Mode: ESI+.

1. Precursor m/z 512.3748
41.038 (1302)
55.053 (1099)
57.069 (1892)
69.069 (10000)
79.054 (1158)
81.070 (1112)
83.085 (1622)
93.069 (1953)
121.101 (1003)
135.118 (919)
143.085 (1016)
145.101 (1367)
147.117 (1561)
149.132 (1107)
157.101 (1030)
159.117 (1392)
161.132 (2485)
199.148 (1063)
The ion is C32H50NO4+. Likely class: Steroids and steroid derivatives. Confidence 0.96. Elutes at 8.5 min.
Assigned peaks: 41.038 C3H5+ | 55.053 C4H7+ | 57.069 C4H9+ | 69.069 C5H9+ | 79.054 C6H7+ | 81.070 C6H9+ | 83.085 C6H11+ | 93.069 C7H9+ | 121.101 C9H13+ | 143.085 C11H11+ | 145.101 C11H13+ | 147.117 C11H15+ | 149.132 C11H17+ | 157.101 C12H13+ | 159.117 C12H15+ | 161.132 C12H17+ | 199.148 C15H19+

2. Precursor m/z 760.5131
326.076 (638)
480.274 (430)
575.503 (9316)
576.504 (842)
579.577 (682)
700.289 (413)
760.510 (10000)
[M+H]+ of PS 34:2, C40H74NO10P (rule-based lipid annotation). Elutes at 8.3 min.
Assigned peaks: 575.503 C37H67O4+ (loss of C3H8NO6P) | 760.510 C40H75NO10P+ (precursor)

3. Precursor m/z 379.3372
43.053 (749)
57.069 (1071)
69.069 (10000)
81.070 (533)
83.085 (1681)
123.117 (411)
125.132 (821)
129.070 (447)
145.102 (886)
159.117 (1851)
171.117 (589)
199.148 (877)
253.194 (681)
The ion is C28H43+. Likely class: Steroids and steroid derivatives. Confidence 1.00. Elutes at 8.6 min.
Structure candidates, most likely first: Ergosterol, CC(C)C(C)C=CC(C)C1CCC2C3=CC=C4CC(O)CCC4(C)C3CCC21C as [M+H-H2O]+ 0.26 | CC(C)C(C)C=CC(C)C1CCC2C3C(O)C=C4CC(O)CCC4(C)C3CCC12C as [M+H-2H2O]+ 0.08 | CC1=C(C=CC2=CCCC3(C)C2CCC3C(C)C=CC(C)C(C)C)CC(O)CC1 as [M+H-H2O]+ 0.04 | ergosta-7,22-diene-3beta,6beta-diol, CC(C)C(C)C=CC(C)C1CCC2C3=CC(O)C4CC(O)CCC4(C)C3CCC21C as [M+H-2H2O]+ 0.03 | other 0.59
Assigned peaks: 43.053 C3H7+ | 57.069 C4H9+ | 69.069 C5H9+ | 81.070 C6H9+ | 83.085 C6H11+ | 123.117 C9H15+ | 125.132 C9H17+ | 129.070 C10H9+ | 145.102 C11H13+ | 159.117 C12H15+ | 199.148 C15H19+ (loss of C13H24) | 253.194 C19H25+ (loss of C9H18)

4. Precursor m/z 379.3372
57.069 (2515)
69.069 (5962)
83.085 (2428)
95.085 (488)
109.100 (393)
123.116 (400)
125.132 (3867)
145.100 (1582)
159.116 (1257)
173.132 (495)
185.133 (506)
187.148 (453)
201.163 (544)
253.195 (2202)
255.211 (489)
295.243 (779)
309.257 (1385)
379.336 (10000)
The ion is C28H43+. Confidence 1.00. Elutes at 8.5 min.
Structure candidates, most likely first: Ergosterol, CC(C)C(C)C=CC(C)C1CCC2C3=CC=C4CC(O)CCC4(C)C3CCC21C as [M+H-H2O]+ 0.26 | CC(C)C(C)C=CC(C)C1CCC2C3C(O)C=C4CC(O)CCC4(C)C3CCC12C as [M+H-2H2O]+ 0.08 | CC1=C(C=CC2=CCCC3(C)C2CCC3C(C)C=CC(C)C(C)C)CC(O)CC1 as [M+H-H2O]+ 0.04 | ergosta-7,22-diene-3beta,6beta-diol, CC(C)C(C)C=CC(C)C1CCC2C3=CC(O)C4CC(O)CCC4(C)C3CCC21C as [M+H-2H2O]+ 0.03 | other 0.59
Assigned peaks: 57.069 C4H9+ | 69.069 C5H9+ | 83.085 C6H11+ | 95.085 C7H11+ | 109.100 C8H13+ | 123.116 C9H15+ | 125.132 C9H17+ | 145.100 C11H13+ | 159.116 C12H15+ | 173.132 C13H17+ | 185.133 C14H17+ (loss of C14H26) | 187.148 C14H19+ (loss of C14H24) | 201.163 C15H21+ (loss of C13H22) | 253.195 C19H25+ (loss of C9H18) | 255.211 C19H27+ (loss of C9H16) | 295.243 C22H31+ (loss of C6H12) | 309.257 C23H33+ (loss of C5H10) | 379.336 C28H43+ (precursor)

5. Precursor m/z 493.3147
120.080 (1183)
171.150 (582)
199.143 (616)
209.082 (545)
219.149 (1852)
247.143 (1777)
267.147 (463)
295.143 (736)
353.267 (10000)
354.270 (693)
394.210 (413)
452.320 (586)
No annotation. Elutes at 9.1 min.

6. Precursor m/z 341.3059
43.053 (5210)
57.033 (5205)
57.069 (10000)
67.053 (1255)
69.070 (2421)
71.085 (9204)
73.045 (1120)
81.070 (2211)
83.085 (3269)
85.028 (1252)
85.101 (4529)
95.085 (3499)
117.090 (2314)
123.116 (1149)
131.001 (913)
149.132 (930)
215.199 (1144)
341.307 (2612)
The ion is C21H41O3+. Confidence 1.00. Elutes at 9.2 min.
Assigned peaks: 43.053 C3H7+ | 57.033 C3H5O+ | 57.069 C4H9+ | 69.070 C5H9+ | 71.085 C5H11+ | 81.070 C6H9+ | 83.085 C6H11+ | 85.028 C4H5O2+ | 85.101 C6H13+ | 95.085 C7H11+ | 117.090 C6H13O2+ | 123.116 C9H15+ | 149.132 C11H17+ (loss of C10H24O3) | 215.199 C13H27O2+ (loss of C8H14O) | 341.307 C21H41O3+ (precursor)

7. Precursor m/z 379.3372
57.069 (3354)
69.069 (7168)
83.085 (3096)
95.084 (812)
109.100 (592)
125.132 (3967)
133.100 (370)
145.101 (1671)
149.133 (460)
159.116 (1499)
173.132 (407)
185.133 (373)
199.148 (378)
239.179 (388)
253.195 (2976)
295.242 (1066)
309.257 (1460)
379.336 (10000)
The ion is C28H43+. Confidence 1.00. Elutes at 8.5 min.
Structure candidates, most likely first: Ergosterol, CC(C)C(C)C=CC(C)C1CCC2C3=CC=C4CC(O)CCC4(C)C3CCC21C as [M+H-H2O]+ 0.26 | CC(C)C(C)C=CC(C)C1CCC2C3C(O)C=C4CC(O)CCC4(C)C3CCC12C as [M+H-2H2O]+ 0.08 | CC1=C(C=CC2=CCCC3(C)C2CCC3C(C)C=CC(C)C(C)C)CC(O)CC1 as [M+H-H2O]+ 0.04 | ergosta-7,22-diene-3beta,6beta-diol, CC(C)C(C)C=CC(C)C1CCC2C3=CC(O)C4CC(O)CCC4(C)C3CCC21C as [M+H-2H2O]+ 0.03 | other 0.59
Assigned peaks: 57.069 C4H9+ | 69.069 C5H9+ | 83.085 C6H11+ | 109.100 C8H13+ | 125.132 C9H17+ | 145.101 C11H13+ | 149.133 C11H17+ | 159.116 C12H15+ | 173.132 C13H17+ | 199.148 C15H19+ (loss of C13H24) | 239.179 C18H23+ (loss of C10H20) | 253.195 C19H25+ (loss of C9H18) | 295.242 C22H31+ (loss of C6H12) | 309.257 C23H33+ (loss of C5H10) | 379.336 C28H43+ (precursor)

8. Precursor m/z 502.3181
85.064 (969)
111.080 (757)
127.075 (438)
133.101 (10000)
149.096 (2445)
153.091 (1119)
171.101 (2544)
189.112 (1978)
C29H40O6, [M+NH4]+: CCCc1ccc(C2OC(C(O)CO)C3OC(c4ccc(CCC)cc4)OC(CCC)C3O2)cc1 or an isomer (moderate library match). Elutes at 8.8 min.
Assigned peaks: 85.064 C5H9O+ | 133.101 C10H13+ | 149.096 C10H13O+ | 153.091 C9H13O2+ | 171.101 C9H15O3+ | 189.112 C9H17O4+

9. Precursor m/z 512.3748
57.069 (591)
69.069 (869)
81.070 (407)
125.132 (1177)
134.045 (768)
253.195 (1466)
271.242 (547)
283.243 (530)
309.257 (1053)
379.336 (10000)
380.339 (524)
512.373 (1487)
The ion is C32H50NO4+. Confidence 0.94. Elutes at 8.4 min.
Assigned peaks: 57.069 C4H9+ | 69.069 C5H9+ | 81.070 C6H9+ | 125.132 C9H17+ | 134.045 C4H8NO4+ | 253.195 C19H25+ | 271.242 C20H31+ | 283.243 C21H31+ | 309.257 C23H33+ | 379.336 C28H43+ (loss of C4H7NO4) | 512.373 C32H50NO4+ (precursor)

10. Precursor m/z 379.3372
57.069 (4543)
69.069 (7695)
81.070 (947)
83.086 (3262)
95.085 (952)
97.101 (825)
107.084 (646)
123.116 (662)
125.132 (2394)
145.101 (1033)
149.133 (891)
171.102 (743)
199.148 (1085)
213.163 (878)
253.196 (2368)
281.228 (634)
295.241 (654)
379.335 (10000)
The ion is C28H43+. Confidence 1.00. Elutes at 8.4 min.
Structure candidates, most likely first: Ergosterol, CC(C)C(C)C=CC(C)C1CCC2C3=CC=C4CC(O)CCC4(C)C3CCC21C as [M+H-H2O]+ 0.26 | CC(C)C(C)C=CC(C)C1CCC2C3C(O)C=C4CC(O)CCC4(C)C3CCC12C as [M+H-2H2O]+ 0.08 | CC1=C(C=CC2=CCCC3(C)C2CCC3C(C)C=CC(C)C(C)C)CC(O)CC1 as [M+H-H2O]+ 0.04 | ergosta-7,22-diene-3beta,6beta-diol, CC(C)C(C)C=CC(C)C1CCC2C3=CC(O)C4CC(O)CCC4(C)C3CCC21C as [M+H-2H2O]+ 0.03 | other 0.59
Assigned peaks: 57.069 C4H9+ | 69.069 C5H9+ | 81.070 C6H9+ | 83.086 C6H11+ | 95.085 C7H11+ | 97.101 C7H13+ | 123.116 C9H15+ | 125.132 C9H17+ | 145.101 C11H13+ | 199.148 C15H19+ (loss of C13H24) | 213.163 C16H21+ (loss of C12H22) | 253.196 C19H25+ (loss of C9H18) | 295.241 C22H31+ (loss of C6H12) | 379.335 C28H43+ (precursor)

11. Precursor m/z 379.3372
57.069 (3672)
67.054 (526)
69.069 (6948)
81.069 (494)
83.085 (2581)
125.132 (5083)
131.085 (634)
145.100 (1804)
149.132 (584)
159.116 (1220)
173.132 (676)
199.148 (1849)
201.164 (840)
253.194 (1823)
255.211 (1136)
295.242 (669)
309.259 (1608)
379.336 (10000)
The ion is C28H43+. Confidence 1.00. Elutes at 8.6 min.
Structure candidates, most likely first: Ergosterol, CC(C)C(C)C=CC(C)C1CCC2C3=CC=C4CC(O)CCC4(C)C3CCC21C as [M+H-H2O]+ 0.26 | CC(C)C(C)C=CC(C)C1CCC2C3C(O)C=C4CC(O)CCC4(C)C3CCC12C as [M+H-2H2O]+ 0.08 | CC1=C(C=CC2=CCCC3(C)C2CCC3C(C)C=CC(C)C(C)C)CC(O)CC1 as [M+H-H2O]+ 0.04 | ergosta-7,22-diene-3beta,6beta-diol, CC(C)C(C)C=CC(C)C1CCC2C3=CC(O)C4CC(O)CCC4(C)C3CCC21C as [M+H-2H2O]+ 0.03 | other 0.59
Assigned peaks: 57.069 C4H9+ | 67.054 C5H7+ | 69.069 C5H9+ | 81.069 C6H9+ | 83.085 C6H11+ | 125.132 C9H17+ | 131.085 C10H11+ | 145.100 C11H13+ | 149.132 C11H17+ | 159.116 C12H15+ | 173.132 C13H17+ | 199.148 C15H19+ (loss of C13H24) | 253.194 C19H25+ (loss of C9H18) | 255.211 C19H27+ (loss of C9H16) | 295.242 C22H31+ (loss of C6H12) | 379.336 C28H43+ (precursor)

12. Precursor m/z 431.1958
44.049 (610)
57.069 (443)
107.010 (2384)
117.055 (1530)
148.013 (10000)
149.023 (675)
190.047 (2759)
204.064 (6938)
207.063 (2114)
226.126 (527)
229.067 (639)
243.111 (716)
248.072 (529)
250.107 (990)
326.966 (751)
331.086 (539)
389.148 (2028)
The ion is C24H28N2NaO4+. Another ion of the same compound would help confirm this. Confidence 0.93. Elutes at 8.6 min.
Assigned peaks: 44.049 C2H6N+ | 57.069 C4H9+ | 107.010 C4H4NaO2+ | 117.055 C5H9O3+ | 148.013 C6H5NaO3+• | 149.023 C8H5O3+ | 190.047 C8H9NNaO3+ | 204.064 C11H10NO3+ | 207.063 C9H12NaO4+ | 250.107 C13H16NO4+ (loss of C11H12NNa) | 389.148 C21H22N2NaO4+ (loss of C3H6)

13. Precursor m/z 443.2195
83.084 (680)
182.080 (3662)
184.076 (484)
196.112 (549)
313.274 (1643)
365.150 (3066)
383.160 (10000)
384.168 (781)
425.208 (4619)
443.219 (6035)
The ion is C24H31N2O6+. Confidence 0.96. Elutes at 8.6 min.
Assigned peaks: 83.084 C6H11+ | 182.080 C9H12NO3+ | 184.076 C12H10NO+ | 196.112 C14H14N+ | 365.150 C21H21N2O4+ (loss of C3H10O2) | 383.160 C21H23N2O5+ (loss of C3H8O) | 443.219 C24H31N2O6+ (precursor)

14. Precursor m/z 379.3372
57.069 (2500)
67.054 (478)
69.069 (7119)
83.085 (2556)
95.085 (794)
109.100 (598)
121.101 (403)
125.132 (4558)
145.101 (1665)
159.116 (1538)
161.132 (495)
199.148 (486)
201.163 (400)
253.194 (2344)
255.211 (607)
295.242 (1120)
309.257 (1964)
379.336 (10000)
The ion is C28H43+. Confidence 1.00. Elutes at 8.5 min.
Structure candidates, most likely first: Ergosterol, CC(C)C(C)C=CC(C)C1CCC2C3=CC=C4CC(O)CCC4(C)C3CCC21C as [M+H-H2O]+ 0.26 | CC(C)C(C)C=CC(C)C1CCC2C3C(O)C=C4CC(O)CCC4(C)C3CCC12C as [M+H-2H2O]+ 0.08 | CC1=C(C=CC2=CCCC3(C)C2CCC3C(C)C=CC(C)C(C)C)CC(O)CC1 as [M+H-H2O]+ 0.04 | ergosta-7,22-diene-3beta,6beta-diol, CC(C)C(C)C=CC(C)C1CCC2C3=CC(O)C4CC(O)CCC4(C)C3CCC21C as [M+H-2H2O]+ 0.03 | other 0.59
Assigned peaks: 57.069 C4H9+ | 67.054 C5H7+ | 69.069 C5H9+ | 83.085 C6H11+ | 95.085 C7H11+ | 109.100 C8H13+ | 121.101 C9H13+ | 125.132 C9H17+ | 145.101 C11H13+ | 159.116 C12H15+ | 161.132 C12H17+ | 199.148 C15H19+ (loss of C13H24) | 201.163 C15H21+ (loss of C13H22) | 253.194 C19H25+ (loss of C9H18) | 255.211 C19H27+ (loss of C9H16) | 295.242 C22H31+ (loss of C6H12) | 309.257 C23H33+ (loss of C5H10) | 379.336 C28H43+ (precursor)

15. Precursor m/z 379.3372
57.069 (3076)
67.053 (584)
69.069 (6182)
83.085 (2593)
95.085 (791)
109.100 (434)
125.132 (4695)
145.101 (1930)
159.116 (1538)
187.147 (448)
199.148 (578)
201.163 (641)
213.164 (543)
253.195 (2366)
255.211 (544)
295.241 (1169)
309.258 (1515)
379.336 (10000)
The ion is C28H43+. Confidence 1.00. Elutes at 8.4 min.
Structure candidates, most likely first: Ergosterol, CC(C)C(C)C=CC(C)C1CCC2C3=CC=C4CC(O)CCC4(C)C3CCC21C as [M+H-H2O]+ 0.26 | CC(C)C(C)C=CC(C)C1CCC2C3C(O)C=C4CC(O)CCC4(C)C3CCC12C as [M+H-2H2O]+ 0.08 | CC1=C(C=CC2=CCCC3(C)C2CCC3C(C)C=CC(C)C(C)C)CC(O)CC1 as [M+H-H2O]+ 0.04 | ergosta-7,22-diene-3beta,6beta-diol, CC(C)C(C)C=CC(C)C1CCC2C3=CC(O)C4CC(O)CCC4(C)C3CCC21C as [M+H-2H2O]+ 0.03 | other 0.59
Assigned peaks: 57.069 C4H9+ | 67.053 C5H7+ | 69.069 C5H9+ | 83.085 C6H11+ | 95.085 C7H11+ | 109.100 C8H13+ | 125.132 C9H17+ | 145.101 C11H13+ | 159.116 C12H15+ | 187.147 C14H19+ (loss of C14H24) | 199.148 C15H19+ (loss of C13H24) | 201.163 C15H21+ (loss of C13H22) | 213.164 C16H21+ (loss of C12H22) | 253.195 C19H25+ (loss of C9H18) | 255.211 C19H27+ (loss of C9H16) | 295.241 C22H31+ (loss of C6H12) | 309.258 C23H33+ (loss of C5H10) | 379.336 C28H43+ (precursor)

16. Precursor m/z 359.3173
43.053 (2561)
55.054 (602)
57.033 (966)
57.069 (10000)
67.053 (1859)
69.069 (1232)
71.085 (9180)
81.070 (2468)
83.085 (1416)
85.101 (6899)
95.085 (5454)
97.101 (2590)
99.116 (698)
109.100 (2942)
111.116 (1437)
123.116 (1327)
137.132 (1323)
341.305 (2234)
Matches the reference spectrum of MG 18:0: C21H42O4, ion [M+H]+. Elutes at 9.3 min.
Assigned peaks: 55.054 C4H7+ | 57.033 C3H5O+ | 57.069 C4H9+ | 67.053 C5H7+ | 69.069 C5H9+ | 71.085 C5H11+ | 81.070 C6H9+ | 83.085 C6H11+ | 85.101 C6H13+ | 95.085 C7H11+ | 97.101 C7H13+ | 99.116 C7H15+ | 109.100 C8H13+ | 111.116 C8H15+ | 123.116 C9H15+ | 137.132 C10H17+ | 341.305 C21H41O3+ (loss of H2O)

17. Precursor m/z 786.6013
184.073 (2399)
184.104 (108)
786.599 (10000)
Level 3: PC 36:2 | C44H84NO8P | [M+H]+. Elutes at 8.4 min.
Assigned peaks: 184.073 C5H15NO4P+ | 786.599 C44H85NO8P+ (precursor)

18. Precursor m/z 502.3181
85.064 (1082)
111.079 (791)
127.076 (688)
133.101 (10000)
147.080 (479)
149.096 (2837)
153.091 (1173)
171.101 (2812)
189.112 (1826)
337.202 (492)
C29H40O6, [M+NH4]+: CCCc1ccc(C2OC(C(O)CO)C3OC(c4ccc(CCC)cc4)OC(CCC)C3O2)cc1 or an isomer (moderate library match). Elutes at 8.9 min.
Assigned peaks: 85.064 C5H9O+ | 133.101 C10H13+ | 147.080 C10H11O+ | 149.096 C10H13O+ | 153.091 C9H13O2+ | 171.101 C9H15O3+ | 189.112 C9H17O4+

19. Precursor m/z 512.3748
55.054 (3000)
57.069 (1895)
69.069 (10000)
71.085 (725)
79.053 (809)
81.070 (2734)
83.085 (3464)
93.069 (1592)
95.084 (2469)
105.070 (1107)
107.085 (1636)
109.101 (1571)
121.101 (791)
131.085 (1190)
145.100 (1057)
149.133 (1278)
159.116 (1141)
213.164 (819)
The ion is C32H50NO4+. Confidence 0.96. Elutes at 8.4 min.
Assigned peaks: 55.054 C4H7+ | 57.069 C4H9+ | 69.069 C5H9+ | 71.085 C5H11+ | 79.053 C6H7+ | 81.070 C6H9+ | 83.085 C6H11+ | 93.069 C7H9+ | 105.070 C8H9+ | 107.085 C8H11+ | 109.101 C8H13+ | 121.101 C9H13+ | 131.085 C10H11+ | 145.100 C11H13+ | 149.133 C11H17+ | 159.116 C12H15+ | 213.164 C16H21+

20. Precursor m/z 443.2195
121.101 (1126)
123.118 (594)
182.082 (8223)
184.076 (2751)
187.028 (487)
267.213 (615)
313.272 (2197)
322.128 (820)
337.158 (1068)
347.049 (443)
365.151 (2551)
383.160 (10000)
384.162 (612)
The ion is C24H31N2O6+. Confidence 0.95. Elutes at 8.6 min.
Assigned peaks: 121.101 C9H13+ | 182.082 C9H12NO3+ | 322.128 C16H20NO6+ (loss of C8H11N) | 383.160 C21H23N2O5+ (loss of C3H8O)

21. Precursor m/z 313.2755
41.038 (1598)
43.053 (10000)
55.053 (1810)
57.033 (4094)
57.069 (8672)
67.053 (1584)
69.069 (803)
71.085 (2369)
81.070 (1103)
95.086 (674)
The ion is C19H37O3+. Confidence 0.99. Elutes at 8.7 min.
Assigned peaks: 41.038 C3H5+ | 43.053 C3H7+ | 55.053 C4H7+ | 57.033 C3H5O+ | 57.069 C4H9+ | 67.053 C5H7+ | 69.069 C5H9+ | 71.085 C5H11+ | 81.070 C6H9+ | 95.086 C7H11+

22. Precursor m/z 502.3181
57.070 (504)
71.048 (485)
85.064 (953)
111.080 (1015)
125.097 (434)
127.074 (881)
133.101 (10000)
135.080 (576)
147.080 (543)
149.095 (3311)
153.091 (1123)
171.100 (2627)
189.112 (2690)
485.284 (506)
C29H40O6, [M+NH4]+: CCCc1ccc(C2OC(C(O)CO)C3OC(c4ccc(CCC)cc4)OC(CCC)C3O2)cc1 or an isomer (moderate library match). Elutes at 8.9 min.
Assigned peaks: 85.064 C5H9O+ | 133.101 C10H13+ | 147.080 C10H11O+ | 149.095 C10H13O+ | 153.091 C9H13O2+ | 171.100 C9H15O3+ | 189.112 C9H17O4+

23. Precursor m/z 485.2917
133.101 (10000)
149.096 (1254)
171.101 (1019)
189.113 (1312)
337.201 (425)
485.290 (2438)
The ion is C29H41O6+. Confidence 0.99. Elutes at 8.8 min.
Assigned peaks: 133.101 C10H13+ | 149.096 C10H13O+ | 171.101 C9H15O3+ | 189.113 C9H17O4+ | 337.201 C19H29O5+ (loss of C10H12O) | 485.290 C29H41O6+ (precursor)

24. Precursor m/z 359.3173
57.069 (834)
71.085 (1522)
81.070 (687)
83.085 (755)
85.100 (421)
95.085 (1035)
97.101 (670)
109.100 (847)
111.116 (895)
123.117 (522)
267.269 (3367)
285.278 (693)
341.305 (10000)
Tentative: MG 18:0 (C21H42O4, [M+H]+). Elutes at 9.3 min.
Assigned peaks: 57.069 C4H9+ | 71.085 C5H11+ | 81.070 C6H9+ | 83.085 C6H11+ | 85.100 C6H13+ | 95.085 C7H11+ | 97.101 C7H13+ | 109.100 C8H13+ | 111.116 C8H15+ | 123.117 C9H15+ | 267.269 C18H35O+ (loss of C3H8O3) | 285.278 C18H37O2+ (loss of C3H6O2) | 341.305 C21H41O3+ (loss of H2O)

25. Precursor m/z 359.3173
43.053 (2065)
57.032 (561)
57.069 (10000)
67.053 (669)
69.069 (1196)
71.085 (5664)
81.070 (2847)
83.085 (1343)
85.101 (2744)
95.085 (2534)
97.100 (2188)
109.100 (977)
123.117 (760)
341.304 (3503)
MG 18:0, C21H42O4, [M+H]+ (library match). Elutes at 9.2 min.
Assigned peaks: 57.069 C4H9+ | 67.053 C5H7+ | 69.069 C5H9+ | 71.085 C5H11+ | 81.070 C6H9+ | 83.085 C6H11+ | 85.101 C6H13+ | 95.085 C7H11+ | 97.100 C7H13+ | 123.117 C9H15+ | 341.304 C21H41O3+ (loss of H2O)

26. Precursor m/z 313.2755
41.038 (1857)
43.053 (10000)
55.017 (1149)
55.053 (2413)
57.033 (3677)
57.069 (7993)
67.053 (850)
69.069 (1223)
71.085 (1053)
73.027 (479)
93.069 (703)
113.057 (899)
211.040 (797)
The ion is C19H37O3+. Confidence 0.99. Elutes at 8.7 min.
Assigned peaks: 41.038 C3H5+ | 43.053 C3H7+ | 55.017 C3H3O+ | 55.053 C4H7+ | 57.033 C3H5O+ | 57.069 C4H9+ | 67.053 C5H7+ | 69.069 C5H9+ | 71.085 C5H11+ | 73.027 C3H5O2+ | 93.069 C7H9+

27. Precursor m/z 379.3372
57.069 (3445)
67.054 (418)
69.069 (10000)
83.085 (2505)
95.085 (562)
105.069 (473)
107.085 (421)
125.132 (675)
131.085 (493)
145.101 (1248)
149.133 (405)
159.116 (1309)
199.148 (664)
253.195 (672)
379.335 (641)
The ion is C28H43+. Confidence 1.00. Elutes at 8.5 min.
Structure candidates, most likely first: Ergosterol, CC(C)C(C)C=CC(C)C1CCC2C3=CC=C4CC(O)CCC4(C)C3CCC21C as [M+H-H2O]+ 0.26 | CC(C)C(C)C=CC(C)C1CCC2C3C(O)C=C4CC(O)CCC4(C)C3CCC12C as [M+H-2H2O]+ 0.08 | CC1=C(C=CC2=CCCC3(C)C2CCC3C(C)C=CC(C)C(C)C)CC(O)CC1 as [M+H-H2O]+ 0.04 | ergosta-7,22-diene-3beta,6beta-diol, CC(C)C(C)C=CC(C)C1CCC2C3=CC(O)C4CC(O)CCC4(C)C3CCC21C as [M+H-2H2O]+ 0.03 | other 0.59
Assigned peaks: 57.069 C4H9+ | 67.054 C5H7+ | 69.069 C5H9+ | 83.085 C6H11+ | 95.085 C7H11+ | 105.069 C8H9+ | 107.085 C8H11+ | 125.132 C9H17+ | 131.085 C10H11+ | 145.101 C11H13+ | 149.133 C11H17+ | 159.116 C12H15+ | 199.148 C15H19+ (loss of C13H24) | 253.195 C19H25+ (loss of C9H18) | 379.335 C28H43+ (precursor)

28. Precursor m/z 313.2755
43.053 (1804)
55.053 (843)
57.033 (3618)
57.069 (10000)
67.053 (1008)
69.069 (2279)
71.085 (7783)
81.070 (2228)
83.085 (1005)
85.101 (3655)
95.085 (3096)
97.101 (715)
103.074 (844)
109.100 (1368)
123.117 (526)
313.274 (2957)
The ion is C19H37O3+. Confidence 1.00. Elutes at 8.7 min.
Assigned peaks: 43.053 C3H7+ | 55.053 C4H7+ | 57.033 C3H5O+ | 57.069 C4H9+ | 67.053 C5H7+ | 69.069 C5H9+ | 71.085 C5H11+ | 81.070 C6H9+ | 83.085 C6H11+ | 85.101 C6H13+ | 95.085 C7H11+ | 97.101 C7H13+ | 103.074 C5H11O2+ | 109.100 C8H13+ | 123.117 C9H15+ (loss of C10H22O3) | 313.274 C19H37O3+ (precursor)

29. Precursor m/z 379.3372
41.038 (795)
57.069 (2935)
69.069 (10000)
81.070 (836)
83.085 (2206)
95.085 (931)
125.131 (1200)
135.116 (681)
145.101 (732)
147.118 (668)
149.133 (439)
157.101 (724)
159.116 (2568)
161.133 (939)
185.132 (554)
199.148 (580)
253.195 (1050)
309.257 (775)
The ion is C28H43+. Confidence 1.00. Elutes at 8.6 min.
Structure candidates, most likely first: Ergosterol, CC(C)C(C)C=CC(C)C1CCC2C3=CC=C4CC(O)CCC4(C)C3CCC21C as [M+H-H2O]+ 0.26 | CC(C)C(C)C=CC(C)C1CCC2C3C(O)C=C4CC(O)CCC4(C)C3CCC12C as [M+H-2H2O]+ 0.08 | CC1=C(C=CC2=CCCC3(C)C2CCC3C(C)C=CC(C)C(C)C)CC(O)CC1 as [M+H-H2O]+ 0.04 | ergosta-7,22-diene-3beta,6beta-diol, CC(C)C(C)C=CC(C)C1CCC2C3=CC(O)C4CC(O)CCC4(C)C3CCC21C as [M+H-2H2O]+ 0.03 | other 0.59
Assigned peaks: 41.038 C3H5+ | 57.069 C4H9+ | 69.069 C5H9+ | 81.070 C6H9+ | 83.085 C6H11+ | 95.085 C7H11+ | 125.131 C9H17+ | 135.116 C10H15+ | 145.101 C11H13+ | 157.101 C12H13+ | 159.116 C12H15+ | 185.132 C14H17+ (loss of C14H26) | 199.148 C15H19+ (loss of C13H24) | 253.195 C19H25+ (loss of C9H18) | 309.257 C23H33+ (loss of C5H10)

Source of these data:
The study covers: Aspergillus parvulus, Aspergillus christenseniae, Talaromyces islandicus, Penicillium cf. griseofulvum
Instrument: 6545 Q-TOF LC/MS
Dataset: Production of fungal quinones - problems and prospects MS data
